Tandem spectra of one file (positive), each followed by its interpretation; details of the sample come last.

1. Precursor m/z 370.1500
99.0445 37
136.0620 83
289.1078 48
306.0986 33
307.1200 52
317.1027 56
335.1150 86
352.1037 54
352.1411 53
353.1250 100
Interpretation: The ion is C17H24NO8+. Confidence 1.00. Observed at 2.9 min.
Peak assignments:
353.1250: C17H21O8+
352.1411: C17H22NO7+
317.1027: C17H17O6+
306.0986: C15H16NO6+
289.1078: C16H17O5+
99.0445: C5H7O2+

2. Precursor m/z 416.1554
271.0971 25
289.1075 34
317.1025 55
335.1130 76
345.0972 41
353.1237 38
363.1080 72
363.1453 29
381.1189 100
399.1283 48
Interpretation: C18H26NO10+; most likely C18H22O10 as [M+NH4]+. No structure assigned. Confidence 0.97. Observed at 2.9 min.
Peak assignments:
381.1189: C18H21O9+
363.1080: C18H19O8+
353.1237: C17H21O8+
345.0972: C18H17O7+
335.1130: C17H19O7+
317.1025: C17H17O6+
289.1075: C16H17O5+
271.0971: C16H15O4+

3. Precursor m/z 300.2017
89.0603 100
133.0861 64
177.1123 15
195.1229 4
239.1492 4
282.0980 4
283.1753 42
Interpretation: C12H26O7, seen as [M+NH4]+; assigned to Hexaethylene glycol, OCCOCCOCCOCCOCCOCCO. Likely class: Organooxygen compounds. Confidence 0.95. Observed at 2.9 min.
Peak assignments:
283.1753: C12H27O7+
239.1492: C10H23O6+
133.0861: C6H13O3+
89.0603: C4H9O2+
Candidates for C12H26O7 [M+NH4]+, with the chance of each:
Hexaethylene glycol, OCCOCCOCCOCCOCCOCCO, p=0.95
something else, p=0.05

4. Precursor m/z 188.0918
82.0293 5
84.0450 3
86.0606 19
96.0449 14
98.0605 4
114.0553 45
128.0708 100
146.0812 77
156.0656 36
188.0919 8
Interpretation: The ion is C8H14NO4+. Likely class: Organooxygen compounds. Confidence 1.00. Observed at 2.9 min.
Peak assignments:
188.0919: C8H14NO4+ (precursor)
156.0656: C7H10NO3+
146.0812: C6H12NO3+
128.0708: C6H10NO2+
114.0553: C5H8NO2+
98.0605: C5H8NO+
96.0449: C5H6NO+
86.0606: C4H8NO+
82.0293: C4H4NO+

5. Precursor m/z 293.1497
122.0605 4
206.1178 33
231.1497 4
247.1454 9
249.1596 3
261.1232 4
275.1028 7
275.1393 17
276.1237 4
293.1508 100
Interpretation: The ion is C15H21N2O4+. Confidence 0.99. Observed at 2.9 min.
Peak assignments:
293.1508: C15H21N2O4+ (precursor)
276.1237: C15H18NO4+
275.1393: C15H19N2O3+
261.1232: C14H17N2O3+
249.1596: C14H21N2O2+
247.1454: C14H19N2O2+
231.1497: C14H19N2O+
206.1178: C12H16NO2+
122.0605: C7H8NO+
Candidates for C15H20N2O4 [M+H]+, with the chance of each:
Epiderstatin, CC1CC(C)C(O)=NC1=CC(=O)CC1CC(=O)N=C(O)C1, p=0.06
Bripiodionen, CC(C)C1OC(=C2C(=O)C(CC(N)=O)N=C2O)C=CC1C, p=0.05
something else, p=0.89

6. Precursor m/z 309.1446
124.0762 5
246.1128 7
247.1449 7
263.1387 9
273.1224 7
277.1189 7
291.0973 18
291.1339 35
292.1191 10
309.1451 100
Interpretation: The ion is C15H21N2O5+. Confidence 0.99. Observed at 2.8 min.
Peak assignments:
309.1451: C15H21N2O5+ (precursor)
292.1191: C15H18NO5+
291.1339: C15H19N2O4+
277.1189: C14H17N2O4+
247.1449: C14H19N2O2+
246.1128: C14H16NO3+
124.0762: C7H10NO+

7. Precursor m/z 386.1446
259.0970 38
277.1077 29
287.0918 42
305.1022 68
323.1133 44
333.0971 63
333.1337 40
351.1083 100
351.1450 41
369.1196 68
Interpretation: The ion is C17H24NO9+. Confidence 1.00. Observed at 2.8 min.
Peak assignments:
369.1196: C17H21O9+
351.1083: C17H19O8+
333.0971: C17H17O7+
323.1133: C16H19O7+
305.1022: C16H17O6+
287.0918: C16H15O5+
277.1077: C15H17O5+
259.0970: C15H15O4+

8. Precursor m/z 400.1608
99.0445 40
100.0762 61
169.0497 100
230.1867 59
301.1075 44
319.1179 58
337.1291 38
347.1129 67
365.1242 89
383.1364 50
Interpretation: The ion is C18H26NO9+. Confidence 1.00. Observed at 2.9 min.
Peak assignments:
365.1242: C18H21O8+
347.1129: C18H19O7+
337.1291: C17H21O7+
319.1179: C17H19O6+
301.1075: C17H17O5+
169.0497: C8H9O4+
99.0445: C5H7O2+

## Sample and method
Source given for the study: environmental samples
MS platform: Q Exactive
Preparation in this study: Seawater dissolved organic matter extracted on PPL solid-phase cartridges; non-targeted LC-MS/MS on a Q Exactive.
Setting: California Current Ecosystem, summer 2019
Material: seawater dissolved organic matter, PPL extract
Extract: PPL solid-phase extraction
Project: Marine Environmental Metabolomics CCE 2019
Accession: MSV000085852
